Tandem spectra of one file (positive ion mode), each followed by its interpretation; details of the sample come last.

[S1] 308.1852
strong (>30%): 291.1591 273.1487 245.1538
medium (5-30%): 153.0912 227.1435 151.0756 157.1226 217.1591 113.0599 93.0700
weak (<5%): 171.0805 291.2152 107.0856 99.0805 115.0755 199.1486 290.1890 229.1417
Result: Likely formula C17H22O4 ([M+NH4]+, ion C17H26NO4+). Elutes at 7.4 min.
Peaks:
- 93.0700 C7H9+
- 107.0856 C8H11+
- 113.0599 C6H9O2+
- 151.0756 C9H11O2+
- 153.0912 C9H13O2+
- 157.1226 C9H17O2+
- 217.1591 C15H21O+ (loss of C2H5NO3)
- 227.1435 C16H19O+ (loss of CH7NO3)
- 245.1538 C16H21O2+ (loss of CH5NO2)
- 273.1487 C17H21O3+ (loss of H2O + NH3)
- 291.1591 C17H23O4+ (loss of NH3)

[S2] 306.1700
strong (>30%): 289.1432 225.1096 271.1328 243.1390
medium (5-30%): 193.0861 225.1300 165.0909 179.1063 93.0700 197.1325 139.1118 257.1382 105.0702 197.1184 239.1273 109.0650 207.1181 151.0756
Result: Likely formula C17H20O4 ([M+NH4]+, ion C17H24NO4+). Elutes at 7.4 min.
Peaks:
- 93.0700 C7H9+
- 105.0702 C8H9+
- 109.0650 C7H9O+
- 139.1118 C9H15O+
- 151.0756 C9H11O2+
- 165.0909 C10H13O2+
- 179.1063 C11H15O2+
- 193.0861 C11H13O3+
- 197.1184 C11H17O3+
- 197.1325 C15H17+
- 239.1273 C13H19O4+ (loss of C4H5N)
- 243.1390 C16H19O2+ (loss of CH5NO2)
- 271.1328 C17H19O3+ (loss of H2O + NH3)
- 289.1432 C17H21O4+ (loss of NH3)

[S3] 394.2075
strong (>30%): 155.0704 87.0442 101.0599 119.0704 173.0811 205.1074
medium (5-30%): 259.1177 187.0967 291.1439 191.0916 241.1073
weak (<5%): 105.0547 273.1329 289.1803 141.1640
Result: Likely formula C17H28O9 ([M+NH4]+, ion C17H32NO9+). Elutes at 7.5 min.
Peaks:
- 87.0442 C4H7O2+
- 101.0599 C5H9O2+
- 105.0547 C4H9O3+
- 119.0704 C5H11O3+
- 155.0704 C8H11O3+
- 173.0811 C8H13O4+
- 187.0967 C9H15O4+
- 191.0916 C8H15O5+
- 205.1074 C9H17O5+
- 259.1177 C12H19O6+
- 291.1439 C13H23O7+
Structure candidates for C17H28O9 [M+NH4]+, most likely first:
- COC(=O)CC(C)OC(=O)CC(C)OC(=O)CC(C)OC(=O)CC(C)O (in silico), p=18%
- none of these, p=82%

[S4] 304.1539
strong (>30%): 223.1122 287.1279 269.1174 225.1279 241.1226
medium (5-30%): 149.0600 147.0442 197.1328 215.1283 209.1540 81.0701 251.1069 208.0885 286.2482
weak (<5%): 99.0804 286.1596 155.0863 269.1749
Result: Likely formula C17H18O4 ([M+NH4]+, ion C17H22NO4+). Elutes at 7.5 min.
Peaks:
- 81.0701 C6H9+
- 99.0804 C6H11O+
- 147.0442 C9H7O2+
- 149.0600 C9H9O2+
- 155.0863 C12H11+
- 197.1328 C15H17+
- 215.1283 C11H19O4+ (loss of C6H3N)
- 223.1122 C16H15O+ (loss of CH7NO3)
- 225.1279 C16H17O+ (loss of CH5NO3)
- 241.1226 C16H17O2+ (loss of CH5NO2)
- 251.1069 C17H15O2+ (loss of 2 H2O + NH3)
- 269.1174 C17H17O3+ (loss of H2O + NH3)
- 287.1279 C17H19O4+ (loss of NH3)

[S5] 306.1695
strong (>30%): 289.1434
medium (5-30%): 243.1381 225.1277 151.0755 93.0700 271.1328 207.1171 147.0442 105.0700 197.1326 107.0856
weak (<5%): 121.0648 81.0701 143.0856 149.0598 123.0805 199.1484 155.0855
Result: Likely formula C17H20O4 ([M+NH4]+, ion C17H24NO4+). Elutes at 7.7 min.
Peaks:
- 93.0700 C7H9+
- 105.0700 C8H9+
- 107.0856 C8H11+
- 121.0648 C8H9O+
- 147.0442 C9H7O2+
- 151.0755 C9H11O2+
- 197.1326 C15H17+
- 207.1171 C16H15+ (loss of CH9NO4)
- 225.1277 C16H17O+ (loss of CH7NO3)
- 243.1381 C16H19O2+ (loss of CH5NO2)
- 271.1328 C17H19O3+ (loss of H2O + NH3)
- 289.1434 C17H21O4+ (loss of NH3)

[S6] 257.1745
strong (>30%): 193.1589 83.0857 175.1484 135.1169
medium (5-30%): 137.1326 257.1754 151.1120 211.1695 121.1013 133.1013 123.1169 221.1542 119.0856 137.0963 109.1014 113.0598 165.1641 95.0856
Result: Composition C14H25O4+; not identified further. Elutes at 7.7 min.
Peaks:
- 83.0857 C6H11+
- 95.0856 C7H11+
- 109.1014 C8H13+
- 113.0598 C6H9O2+
- 119.0856 C9H11+
- 121.1013 C9H13+
- 123.1169 C9H15+
- 133.1013 C10H13+
- 135.1169 C10H15+
- 137.0963 C9H13O+
- 137.1326 C10H17+
- 151.1120 C10H15O+
- 165.1641 C12H21+ (loss of C2H4O4)
- 175.1484 C13H19+ (loss of CH6O4)
- 193.1589 C13H21O+ (loss of CH2O2 + H2O)
- 211.1695 C13H23O2+ (loss of CH2O2)
- 221.1542 C14H21O2+ (loss of 2 H2O)
- 257.1754 C14H25O4+ (precursor)

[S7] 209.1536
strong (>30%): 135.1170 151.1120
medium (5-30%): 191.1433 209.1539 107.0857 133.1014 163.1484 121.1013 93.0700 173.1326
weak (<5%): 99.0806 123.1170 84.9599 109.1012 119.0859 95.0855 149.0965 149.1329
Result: Composition C13H21O2+; not identified further. Elutes at 7.8 min.
Peaks:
- 93.0700 C7H9+
- 107.0857 C8H11+
- 121.1013 C9H13+ (loss of C4H8O2)
- 133.1014 C10H13+ (loss of C3H8O2)
- 135.1170 C10H15+ (loss of C3H6O2)
- 151.1120 C10H15O+ (loss of C3H6O)
- 163.1484 C12H19+ (loss of CH2O2)
- 173.1326 C13H17+ (loss of 2 H2O)
- 191.1433 C13H19O+ (loss of H2O)
- 209.1539 C13H21O2+ (precursor)

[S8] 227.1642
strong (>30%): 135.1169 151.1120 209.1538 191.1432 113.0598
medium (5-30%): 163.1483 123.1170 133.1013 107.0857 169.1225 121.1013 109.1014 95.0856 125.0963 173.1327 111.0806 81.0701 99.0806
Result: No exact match. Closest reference: Loliolide, CC1(C)CC(O)CC2(C)OC(=O)C=C12 ([M+H]+ 197.1172), shifted by +30.0470 (+C2H6). Likely C13H22O3, observed as [M+H]+. The formula is firmer than the structure. Elutes at 7.8 min.
Peaks:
- 81.0701 C6H9+
- 95.0856 C7H11+
- 107.0857 C8H11+
- 109.1014 C8H13+
- 113.0598 C6H9O2+
- 121.1013 C9H13+
- 123.1170 C9H15+
- 125.0963 C8H13O+
- 133.1013 C10H13+ (loss of C3H10O3)
- 135.1169 C10H15+ (loss of C3H8O3)
- 151.1120 C10H15O+ (loss of C3H8O2)
- 163.1483 C12H19+ (loss of CH2O2 + H2O)
- 169.1225 C10H17O2+ (loss of C3H6O)
- 173.1327 C13H17+ (loss of 3 H2O)
- 191.1432 C13H19O+ (loss of 2 H2O)
- 209.1538 C13H21O2+ (loss of H2O)

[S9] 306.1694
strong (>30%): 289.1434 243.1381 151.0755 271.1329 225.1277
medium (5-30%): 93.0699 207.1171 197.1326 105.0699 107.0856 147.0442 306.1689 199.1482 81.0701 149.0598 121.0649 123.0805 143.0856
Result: Likely formula C17H20O4 ([M+NH4]+, ion C17H24NO4+). Elutes at 7.8 min.
Peaks:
- 81.0701 C6H9+
- 93.0699 C7H9+
- 105.0699 C8H9+
- 107.0856 C8H11+
- 121.0649 C8H9O+
- 123.0805 C8H11O+
- 143.0856 C11H11+
- 147.0442 C9H7O2+
- 149.0598 C9H9O2+
- 151.0755 C9H11O2+
- 197.1326 C15H17+
- 199.1482 C15H19+
- 207.1171 C16H15+ (loss of CH9NO4)
- 225.1277 C16H17O+ (loss of CH7NO3)
- 243.1381 C16H19O2+ (loss of CH5NO2)
- 271.1329 C17H19O3+ (loss of H2O + NH3)
- 289.1434 C17H21O4+ (loss of NH3)
- 306.1689 C17H24NO4+ (precursor)

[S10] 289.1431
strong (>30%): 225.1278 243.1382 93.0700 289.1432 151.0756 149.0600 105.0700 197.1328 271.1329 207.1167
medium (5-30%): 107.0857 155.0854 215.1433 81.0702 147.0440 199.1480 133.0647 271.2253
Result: Composition C17H21O4+; not identified further. Elutes at 7.8 min.
Peaks:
- 81.0702 C6H9+
- 93.0700 C7H9+
- 105.0700 C8H9+
- 107.0857 C8H11+
- 133.0647 C9H9O+
- 147.0440 C9H7O2+
- 149.0600 C9H9O2+
- 151.0756 C9H11O2+
- 155.0854 C12H11+
- 197.1328 C15H17+ (loss of C2H4O4)
- 199.1480 C15H19+ (loss of C2H2O4)
- 207.1167 C16H15+ (loss of CH6O4)
- 215.1433 C15H19O+ (loss of C2H2O3)
- 225.1278 C16H17O+ (loss of CH2O2 + H2O)
- 243.1382 C16H19O2+ (loss of CH2O2)
- 271.1329 C17H19O3+ (loss of H2O)
- 289.1432 C17H21O4+ (precursor)

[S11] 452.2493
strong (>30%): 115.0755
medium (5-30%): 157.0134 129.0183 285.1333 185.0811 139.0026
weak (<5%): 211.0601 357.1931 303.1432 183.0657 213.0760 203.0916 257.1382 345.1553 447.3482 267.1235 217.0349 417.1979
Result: Likely formula C20H34O10 ([M+NH4]+, ion C20H38NO10+). Likely class: Carboxylic acids and derivatives. Elutes at 7.9 min.
Peaks:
- 115.0755 C6H11O2+
- 129.0183 C5H5O4+
- 157.0134 C6H5O5+
- 185.0811 C9H13O4+
- 211.0601 C10H11O5+

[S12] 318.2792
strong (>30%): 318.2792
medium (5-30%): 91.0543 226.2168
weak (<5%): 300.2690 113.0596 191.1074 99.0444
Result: Composition C21H36NO+; not identified further. Elutes at 7.9 min.
Peaks:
- 91.0543 C7H7+
- 226.2168 C14H28NO+ (loss of C7H8)
- 318.2792 C21H36NO+ (precursor)

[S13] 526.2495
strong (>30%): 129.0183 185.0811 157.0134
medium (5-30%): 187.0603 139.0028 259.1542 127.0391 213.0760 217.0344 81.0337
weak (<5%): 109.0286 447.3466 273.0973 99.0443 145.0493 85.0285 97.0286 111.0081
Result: Likely formula C22H36O13 ([M+NH4]+, ion C22H40NO13+). Elutes at 7.9 min.
Peaks:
- 81.0337 C5H5O+
- 109.0286 C6H5O2+
- 127.0391 C6H7O3+
- 129.0183 C5H5O4+
- 157.0134 C6H5O5+
- 185.0811 C9H13O4+
- 187.0603 C8H11O5+
- 213.0760 C10H13O5+
- 217.0344 C8H9O7+
- 259.1542 C13H23O5+
- 273.0973 C12H17O7+

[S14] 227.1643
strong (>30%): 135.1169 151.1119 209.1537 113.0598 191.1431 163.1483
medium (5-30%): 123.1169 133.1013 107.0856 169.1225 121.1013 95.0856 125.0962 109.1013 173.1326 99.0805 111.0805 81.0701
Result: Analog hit: Loliolide | CC1(C)CC(O)CC2(C)OC(=O)C=C12 | [M+H]+ | delta +30.0470 | +C2H6. That gives C13H22O3 ([M+H]+). The scaffold is a hypothesis. Elutes at 8.0 min.
Peaks:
- 81.0701 C6H9+
- 95.0856 C7H11+
- 107.0856 C8H11+
- 109.1013 C8H13+
- 113.0598 C6H9O2+
- 121.1013 C9H13+
- 123.1169 C9H15+
- 125.0962 C8H13O+
- 133.1013 C10H13+ (loss of C3H10O3)
- 135.1169 C10H15+ (loss of C3H8O3)
- 151.1119 C10H15O+ (loss of C3H8O2)
- 163.1483 C12H19+ (loss of CH2O2 + H2O)
- 169.1225 C10H17O2+ (loss of C3H6O)
- 173.1326 C13H17+ (loss of 3 H2O)
- 191.1431 C13H19O+ (loss of 2 H2O)
- 209.1537 C13H21O2+ (loss of H2O)

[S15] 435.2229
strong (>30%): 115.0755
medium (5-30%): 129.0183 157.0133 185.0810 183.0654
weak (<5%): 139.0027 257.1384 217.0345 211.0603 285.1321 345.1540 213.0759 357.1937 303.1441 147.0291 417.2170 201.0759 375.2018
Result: Likely formula C20H34O10 ([M+H]+, ion C20H35O10+). Elutes at 8.0 min.
Peaks:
- 115.0755 C6H11O2+
- 129.0183 C5H5O4+
- 157.0133 C6H5O5+
- 183.0654 C9H11O4+
- 185.0810 C9H13O4+

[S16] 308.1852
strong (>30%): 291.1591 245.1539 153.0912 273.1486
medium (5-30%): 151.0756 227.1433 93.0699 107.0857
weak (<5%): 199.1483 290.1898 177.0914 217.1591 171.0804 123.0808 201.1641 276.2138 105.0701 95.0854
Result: Likely formula C17H22O4 ([M+NH4]+, ion C17H26NO4+). Elutes at 8.1 min.
Peaks:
- 93.0699 C7H9+
- 107.0857 C8H11+
- 151.0756 C9H11O2+
- 153.0912 C9H13O2+
- 199.1483 C15H19+
- 227.1433 C16H19O+ (loss of CH7NO3)
- 245.1539 C16H21O2+ (loss of CH5NO2)
- 273.1486 C17H21O3+ (loss of H2O + NH3)
- 291.1591 C17H23O4+ (loss of NH3)

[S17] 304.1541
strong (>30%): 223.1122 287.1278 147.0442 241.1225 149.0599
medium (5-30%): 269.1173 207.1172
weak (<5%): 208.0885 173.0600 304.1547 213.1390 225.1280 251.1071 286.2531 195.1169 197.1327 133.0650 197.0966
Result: Likely formula C17H18O4 ([M+NH4]+, ion C17H22NO4+). Elutes at 8.2 min.
Peaks:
- 147.0442 C9H7O2+
- 149.0599 C9H9O2+
- 207.1172 C16H15+ (loss of CH7NO4)
- 223.1122 C16H15O+ (loss of CH7NO3)
- 241.1225 C16H17O2+ (loss of CH5NO2)
- 269.1173 C17H17O3+ (loss of H2O + NH3)
- 287.1278 C17H19O4+ (loss of NH3)
- 304.1547 C17H22NO4+ (precursor)

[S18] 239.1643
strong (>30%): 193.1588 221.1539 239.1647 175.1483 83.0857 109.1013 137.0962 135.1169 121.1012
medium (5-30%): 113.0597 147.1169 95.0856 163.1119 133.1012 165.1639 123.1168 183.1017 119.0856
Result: Composition C14H23O3+; not identified further. Elutes at 8.3 min.
Peaks:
- 83.0857 C6H11+
- 95.0856 C7H11+
- 109.1013 C8H13+
- 113.0597 C6H9O2+
- 119.0856 C9H11+
- 121.1012 C9H13+
- 123.1168 C9H15+
- 133.1012 C10H13+
- 135.1169 C10H15+
- 137.0962 C9H13O+
- 147.1169 C11H15+ (loss of C3H8O3)
- 163.1119 C11H15O+ (loss of C3H8O2)
- 165.1639 C12H21+ (loss of C2H2O3)
- 175.1483 C13H19+ (loss of CH2O2 + H2O)
- 183.1017 C10H15O3+ (loss of C4H8)
- 193.1588 C13H21O+ (loss of CH2O2)
- 221.1539 C14H21O2+ (loss of H2O)
- 239.1647 C14H23O3+ (precursor)

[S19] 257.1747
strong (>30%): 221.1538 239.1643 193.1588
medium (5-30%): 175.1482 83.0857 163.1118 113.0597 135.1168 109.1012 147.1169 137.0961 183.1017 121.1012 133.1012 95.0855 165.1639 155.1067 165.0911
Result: Composition C14H25O4+; not identified further. Elutes at 8.3 min.
Peaks:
- 83.0857 C6H11+
- 95.0855 C7H11+
- 109.1012 C8H13+
- 113.0597 C6H9O2+
- 121.1012 C9H13+
- 133.1012 C10H13+
- 135.1168 C10H15+
- 137.0961 C9H13O+
- 147.1169 C11H15+
- 155.1067 C9H15O2+
- 163.1118 C11H15O+ (loss of C3H10O3)
- 165.1639 C12H21+ (loss of C2H4O4)
- 175.1482 C13H19+ (loss of CH6O4)
- 183.1017 C10H15O3+ (loss of C4H10O)
- 193.1588 C13H21O+ (loss of CH2O2 + H2O)
- 221.1538 C14H21O2+ (loss of 2 H2O)
- 239.1643 C14H23O3+ (loss of H2O)

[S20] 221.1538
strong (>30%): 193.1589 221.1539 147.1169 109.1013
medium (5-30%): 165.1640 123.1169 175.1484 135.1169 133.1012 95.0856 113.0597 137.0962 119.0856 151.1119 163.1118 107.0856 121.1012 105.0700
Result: Composition C14H21O2+; not identified further. Elutes at 8.3 min.
Peaks:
- 95.0856 C7H11+
- 105.0700 C8H9+
- 107.0856 C8H11+
- 109.1013 C8H13+
- 113.0597 C6H9O2+
- 119.0856 C9H11+
- 121.1012 C9H13+
- 123.1169 C9H15+ (loss of C5H6O2)
- 133.1012 C10H13+ (loss of C4H8O2)
- 135.1169 C10H15+ (loss of C4H6O2)
- 137.0962 C9H13O+ (loss of C5H8O)
- 147.1169 C11H15+ (loss of C3H6O2)
- 151.1119 C10H15O+ (loss of C4H6O)
- 163.1118 C11H15O+ (loss of C3H6O)
- 165.1640 C12H21+ (loss of C2O2)
- 175.1484 C13H19+ (loss of CH2O2)
- 193.1589 C13H21O+ (loss of CO)
- 221.1539 C14H21O2+ (precursor)

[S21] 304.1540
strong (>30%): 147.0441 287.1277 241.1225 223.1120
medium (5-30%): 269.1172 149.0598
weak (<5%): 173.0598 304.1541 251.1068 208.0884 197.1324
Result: Likely formula C17H18O4 ([M+NH4]+, ion C17H22NO4+). Elutes at 8.3 min.
Peaks:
- 147.0441 C9H7O2+
- 149.0598 C9H9O2+
- 173.0598 C11H9O2+
- 223.1120 C16H15O+ (loss of CH7NO3)
- 241.1225 C16H17O2+ (loss of CH5NO2)
- 269.1172 C17H17O3+ (loss of H2O + NH3)
- 287.1277 C17H19O4+ (loss of NH3)
- 304.1541 C17H22NO4+ (precursor)

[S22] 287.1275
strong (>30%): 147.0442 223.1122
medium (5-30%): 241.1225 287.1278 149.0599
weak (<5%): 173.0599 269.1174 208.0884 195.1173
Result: Composition C17H19O4+; not identified further. Elutes at 8.4 min.
Peaks:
- 147.0442 C9H7O2+
- 149.0599 C9H9O2+
- 173.0599 C11H9O2+
- 223.1122 C16H15O+ (loss of CH2O2 + H2O)
- 241.1225 C16H17O2+ (loss of CH2O2)
- 269.1174 C17H17O3+ (loss of H2O)
- 287.1278 C17H19O4+ (precursor)

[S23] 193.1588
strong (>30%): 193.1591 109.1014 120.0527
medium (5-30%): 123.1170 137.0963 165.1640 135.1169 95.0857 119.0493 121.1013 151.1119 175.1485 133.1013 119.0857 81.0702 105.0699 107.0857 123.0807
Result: Composition C13H21O+; not identified further. Elutes at 8.4 min.
Peaks:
- 81.0702 C6H9+
- 95.0857 C7H11+ (loss of C6H10O)
- 105.0699 C8H9+ (loss of C5H12O)
- 107.0857 C8H11+ (loss of C5H10O)
- 109.1014 C8H13+ (loss of C5H8O)
- 119.0857 C9H11+ (loss of C4H10O)
- 121.1013 C9H13+ (loss of C4H8O)
- 123.0807 C8H11O+ (loss of C5H10)
- 123.1170 C9H15+ (loss of C4H6O)
- 133.1013 C10H13+ (loss of C3H8O)
- 135.1169 C10H15+ (loss of C3H6O)
- 137.0963 C9H13O+ (loss of C4H8)
- 151.1119 C10H15O+ (loss of C3H6)
- 165.1640 C12H21+ (loss of CO)
- 175.1485 C13H19+ (loss of H2O)
- 193.1591 C13H21O+ (precursor)

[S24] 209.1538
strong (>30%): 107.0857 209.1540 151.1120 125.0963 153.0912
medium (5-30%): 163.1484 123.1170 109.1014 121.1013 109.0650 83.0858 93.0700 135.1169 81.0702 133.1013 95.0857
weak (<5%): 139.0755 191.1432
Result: Composition C13H21O2+; not identified further. Elutes at 8.5 min.
Peaks:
- 81.0702 C6H9+
- 83.0858 C6H11+
- 93.0700 C7H9+
- 95.0857 C7H11+
- 107.0857 C8H11+
- 109.0650 C7H9O+
- 109.1014 C8H13+
- 121.1013 C9H13+ (loss of C4H8O2)
- 123.1170 C9H15+ (loss of C4H6O2)
- 125.0963 C8H13O+ (loss of C5H8O)
- 133.1013 C10H13+ (loss of C3H8O2)
- 135.1169 C10H15+ (loss of C3H6O2)
- 139.0755 C8H11O2+ (loss of C5H10)
- 151.1120 C10H15O+ (loss of C3H6O)
- 153.0912 C9H13O2+ (loss of C4H8)
- 163.1484 C12H19+ (loss of CH2O2)
- 191.1432 C13H19O+ (loss of H2O)
- 209.1540 C13H21O2+ (precursor)

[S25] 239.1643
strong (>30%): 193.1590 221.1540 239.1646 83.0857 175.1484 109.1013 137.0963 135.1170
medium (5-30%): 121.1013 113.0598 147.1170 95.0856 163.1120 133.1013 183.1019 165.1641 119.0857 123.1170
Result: Composition C14H23O3+; not identified further. Elutes at 8.5 min.
Peaks:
- 83.0857 C6H11+
- 95.0856 C7H11+
- 109.1013 C8H13+
- 113.0598 C6H9O2+
- 119.0857 C9H11+
- 121.1013 C9H13+
- 123.1170 C9H15+
- 133.1013 C10H13+
- 135.1170 C10H15+
- 137.0963 C9H13O+
- 147.1170 C11H15+ (loss of C3H8O3)
- 163.1120 C11H15O+ (loss of C3H8O2)
- 165.1641 C12H21+ (loss of C2H2O3)
- 175.1484 C13H19+ (loss of CH2O2 + H2O)
- 183.1019 C10H15O3+ (loss of C4H8)
- 193.1590 C13H21O+ (loss of CH2O2)
- 221.1540 C14H21O2+ (loss of H2O)
- 239.1646 C14H23O3+ (precursor)

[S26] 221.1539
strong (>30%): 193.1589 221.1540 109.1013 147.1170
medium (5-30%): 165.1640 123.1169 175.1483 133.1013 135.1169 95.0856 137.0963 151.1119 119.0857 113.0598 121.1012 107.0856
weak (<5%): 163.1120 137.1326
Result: Composition C14H21O2+; not identified further. Elutes at 8.6 min.
Peaks:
- 95.0856 C7H11+
- 107.0856 C8H11+
- 109.1013 C8H13+
- 113.0598 C6H9O2+
- 119.0857 C9H11+
- 121.1012 C9H13+
- 123.1169 C9H15+ (loss of C5H6O2)
- 133.1013 C10H13+ (loss of C4H8O2)
- 135.1169 C10H15+ (loss of C4H6O2)
- 137.0963 C9H13O+ (loss of C5H8O)
- 137.1326 C10H17+ (loss of C4H4O2)
- 147.1170 C11H15+ (loss of C3H6O2)
- 151.1119 C10H15O+ (loss of C4H6O)
- 163.1120 C11H15O+ (loss of C3H6O)
- 165.1640 C12H21+ (loss of C2O2)
- 175.1483 C13H19+ (loss of CH2O2)
- 193.1589 C13H21O+ (loss of CO)
- 221.1540 C14H21O2+ (precursor)

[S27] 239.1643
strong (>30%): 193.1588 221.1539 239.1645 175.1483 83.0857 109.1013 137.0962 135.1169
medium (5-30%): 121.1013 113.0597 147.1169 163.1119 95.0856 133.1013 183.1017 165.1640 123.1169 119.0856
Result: Composition C14H23O3+; not identified further. Elutes at 8.6 min.
Peaks:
- 83.0857 C6H11+
- 95.0856 C7H11+
- 109.1013 C8H13+
- 113.0597 C6H9O2+
- 119.0856 C9H11+
- 121.1013 C9H13+
- 123.1169 C9H15+
- 133.1013 C10H13+
- 135.1169 C10H15+
- 137.0962 C9H13O+
- 147.1169 C11H15+ (loss of C3H8O3)
- 163.1119 C11H15O+ (loss of C3H8O2)
- 165.1640 C12H21+ (loss of C2H2O3)
- 175.1483 C13H19+ (loss of CH2O2 + H2O)
- 183.1017 C10H15O3+ (loss of C4H8)
- 193.1588 C13H21O+ (loss of CH2O2)
- 221.1539 C14H21O2+ (loss of H2O)
- 239.1645 C14H23O3+ (precursor)

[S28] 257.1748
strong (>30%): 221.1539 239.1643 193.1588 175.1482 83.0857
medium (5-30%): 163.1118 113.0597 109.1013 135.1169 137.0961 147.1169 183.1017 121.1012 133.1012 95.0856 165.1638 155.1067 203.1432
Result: Composition C14H25O4+; not identified further. Elutes at 8.6 min.
Peaks:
- 83.0857 C6H11+
- 95.0856 C7H11+
- 109.1013 C8H13+
- 113.0597 C6H9O2+
- 121.1012 C9H13+
- 133.1012 C10H13+
- 135.1169 C10H15+
- 137.0961 C9H13O+
- 147.1169 C11H15+
- 155.1067 C9H15O2+
- 163.1118 C11H15O+ (loss of C3H10O3)
- 165.1638 C12H21+ (loss of C2H4O4)
- 175.1482 C13H19+ (loss of CH6O4)
- 183.1017 C10H15O3+ (loss of C4H10O)
- 193.1588 C13H21O+ (loss of CH2O2 + H2O)
- 203.1432 C14H19O+ (loss of 3 H2O)
- 221.1539 C14H21O2+ (loss of 2 H2O)
- 239.1643 C14H23O3+ (loss of H2O)

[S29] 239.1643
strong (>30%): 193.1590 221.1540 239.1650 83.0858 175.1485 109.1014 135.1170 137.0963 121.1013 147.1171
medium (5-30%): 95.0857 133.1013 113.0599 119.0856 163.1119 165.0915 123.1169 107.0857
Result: Composition C14H23O3+; not identified further. Elutes at 8.7 min.
Peaks:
- 83.0858 C6H11+
- 95.0857 C7H11+
- 107.0857 C8H11+
- 109.1014 C8H13+
- 113.0599 C6H9O2+
- 119.0856 C9H11+
- 121.1013 C9H13+
- 123.1169 C9H15+
- 133.1013 C10H13+
- 135.1170 C10H15+
- 137.0963 C9H13O+
- 147.1171 C11H15+ (loss of C3H8O3)
- 163.1119 C11H15O+ (loss of C3H8O2)
- 165.0915 C10H13O2+ (loss of C4H10O)
- 175.1485 C13H19+ (loss of CH2O2 + H2O)
- 193.1590 C13H21O+ (loss of CH2O2)
- 221.1540 C14H21O2+ (loss of H2O)
- 239.1650 C14H23O3+ (precursor)

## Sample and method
Source given for the study: environmental samples
MS platform: Q Exactive
Study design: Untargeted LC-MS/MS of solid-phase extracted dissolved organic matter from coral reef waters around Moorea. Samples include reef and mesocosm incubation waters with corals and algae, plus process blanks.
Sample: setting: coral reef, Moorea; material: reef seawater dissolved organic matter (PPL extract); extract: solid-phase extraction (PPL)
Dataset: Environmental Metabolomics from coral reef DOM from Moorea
